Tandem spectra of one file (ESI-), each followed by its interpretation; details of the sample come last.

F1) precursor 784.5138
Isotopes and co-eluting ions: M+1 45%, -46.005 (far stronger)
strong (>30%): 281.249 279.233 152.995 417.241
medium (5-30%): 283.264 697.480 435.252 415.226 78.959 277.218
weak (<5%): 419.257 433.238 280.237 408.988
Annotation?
phosphatidylserine; PS 18:1_18:2; C42H76NO10P; [M-H]-. Observed at 10.3 min. Collision energy 30.
Assigned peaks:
  78.959 O3P-
  152.995 C3H6O5P-
  277.218 C18H29O2-
  279.233 C18H31O2-
  281.249 C18H33O2-
  283.264 C18H35O2-
  435.252 C21H40O7P-
  697.480 C39H70O8P-

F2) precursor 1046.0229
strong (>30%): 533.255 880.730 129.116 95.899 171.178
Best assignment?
Not annotated. Observed at 10.4 min. Collision energy 30.

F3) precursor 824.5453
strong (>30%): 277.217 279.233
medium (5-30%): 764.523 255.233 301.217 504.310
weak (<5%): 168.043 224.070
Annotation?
Lipid: PC 18:2_18:3 (C44H78NO8P, [M+HCOO]-). Observed at 10.4 min. Collision energy 30.
Assigned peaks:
  255.233 C16H31O2-
  277.217 C18H29O2-
  279.233 C18H31O2-
  301.217 C20H29O2-
  504.310 C25H47NO7P-
  764.523 C43H75NO8P-

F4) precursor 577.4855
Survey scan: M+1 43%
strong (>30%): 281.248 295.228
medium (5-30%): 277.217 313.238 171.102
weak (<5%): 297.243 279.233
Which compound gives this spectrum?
The ion is C36H65O5-. Likely class: Fatty Acyls. Estimated probability 1.00. Observed at 10.4 min. Collision energy 30.
Assigned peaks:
  171.102 C9H15O3-
  277.217 C18H29O2-
  281.248 C18H33O2-
  295.228 C18H31O3-
  313.238 C18H33O4-

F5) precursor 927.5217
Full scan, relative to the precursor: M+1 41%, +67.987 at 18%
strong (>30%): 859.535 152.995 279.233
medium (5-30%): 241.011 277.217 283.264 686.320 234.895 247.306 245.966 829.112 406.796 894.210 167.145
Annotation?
[M-H+HCOONa]- of PI 36:3, C45H81O13P. This ion alone may not settle the call. Estimated probability 0.92. Observed at 10.4 min. Collision energy 30.
Assigned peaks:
  167.145 C11H19O-
  277.217 C18H29O2-
  279.233 C18H31O2-
  283.264 C18H35O2-

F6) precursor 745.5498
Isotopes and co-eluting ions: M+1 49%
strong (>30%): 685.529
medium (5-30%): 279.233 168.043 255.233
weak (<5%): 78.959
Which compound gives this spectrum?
Lipid: SM 34:2;O2 (C39H77N2O6P, [M+HCOO]-). Only the total of carbons and double bonds is known. Observed at 10.5 min. Collision energy 30.
Assigned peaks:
  78.959 O3P-
  168.043 C4H11NO4P-
  255.233 C16H31O2-
  279.233 C18H31O2-
  685.529 C38H74N2O6P-

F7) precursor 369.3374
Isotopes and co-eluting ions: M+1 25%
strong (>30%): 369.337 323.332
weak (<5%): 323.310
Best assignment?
The ion is C23H45O3-. Likely class: Fatty Acyls. Estimated probability 1.00. Observed at 10.3 min. Collision energy 30.
Assigned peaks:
  323.332 C22H43O-
  369.337 C23H45O3- precursor

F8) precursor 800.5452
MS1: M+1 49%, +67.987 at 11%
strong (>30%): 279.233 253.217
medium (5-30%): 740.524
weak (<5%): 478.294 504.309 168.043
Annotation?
Fragments are those of a phosphatidylcholine. Mass fits PC 16:1_18:2, C42H78NO8P, as [M+HCOO]-. Observed at 10.3 min. Collision energy 30.
Assigned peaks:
  253.217 C16H29O2-
  279.233 C18H31O2-
  740.524 C41H75NO8P-

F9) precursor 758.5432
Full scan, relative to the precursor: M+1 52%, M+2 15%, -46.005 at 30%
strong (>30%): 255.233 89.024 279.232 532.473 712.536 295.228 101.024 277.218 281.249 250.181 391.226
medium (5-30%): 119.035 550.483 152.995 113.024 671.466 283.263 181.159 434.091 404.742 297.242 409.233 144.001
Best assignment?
The ion is C41H76NO11-. Estimated probability 0.92. Observed at 10.3 min. Collision energy 30.
Assigned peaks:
  89.024 C3H5O3-
  101.024 C4H5O3-
  113.024 C5H5O3-
  119.035 C4H7O4-
  181.159 C12H21O-
  250.181 C15H24NO2-
  255.233 C16H31O2-
  277.218 C18H29O2-
  279.232 C18H31O2-
  281.249 C18H33O2-
  283.263 C18H35O2-
  295.228 C18H31O3-
  297.242 C18H33O3-
  391.226 C26H31O3-
  532.473 C34H62NO3-
  550.483 C34H64NO4-
  712.536 C40H74NO9-

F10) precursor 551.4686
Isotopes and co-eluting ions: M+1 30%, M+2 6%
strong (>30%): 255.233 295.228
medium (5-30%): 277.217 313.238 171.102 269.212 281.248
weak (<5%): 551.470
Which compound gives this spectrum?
The ion is C34H63O5-. Likely class: Fatty Acyls. Estimated probability 1.00. Observed at 10.3 min. Collision energy 30.
Assigned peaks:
  171.102 C9H15O3-
  255.233 C16H31O2-
  269.212 C16H29O3-
  277.217 C18H29O2-
  281.248 C18H33O2-
  295.228 C18H31O3-
  313.238 C18H33O4-
  551.470 C34H63O5- precursor

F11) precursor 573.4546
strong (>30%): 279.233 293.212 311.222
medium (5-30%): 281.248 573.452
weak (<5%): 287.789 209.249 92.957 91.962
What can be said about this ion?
The ion is C36H61O5-. Likely class: Fatty Acyls. Estimated probability 1.00. Observed at 10.4 min. Collision energy 30.
Assigned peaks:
  279.233 C18H31O2-
  281.248 C18H33O2-
  293.212 C18H29O3-
  311.222 C18H31O4-
  573.452 C36H61O5- precursor

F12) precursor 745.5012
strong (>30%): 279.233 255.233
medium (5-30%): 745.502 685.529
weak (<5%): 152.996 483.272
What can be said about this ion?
Level 3: PG 16:0_18:2 | C40H75O10P | [M-H]-. Observed at 10.4 min. Collision energy 30.
Assigned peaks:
  152.996 C3H6O5P-
  255.233 C16H31O2-
  279.233 C18H31O2-
  745.502 C40H74O10P- precursor

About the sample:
Species: Helicoverpa armigera
Instrument: Thermo Fusion Tribrid Orbitrap
Sample metadata: treatment: artificial diet (control); time: early response (0.5-6 h); material: whole larvae; method: negative mode; medium: artificial diet; sample source: Early
Dataset: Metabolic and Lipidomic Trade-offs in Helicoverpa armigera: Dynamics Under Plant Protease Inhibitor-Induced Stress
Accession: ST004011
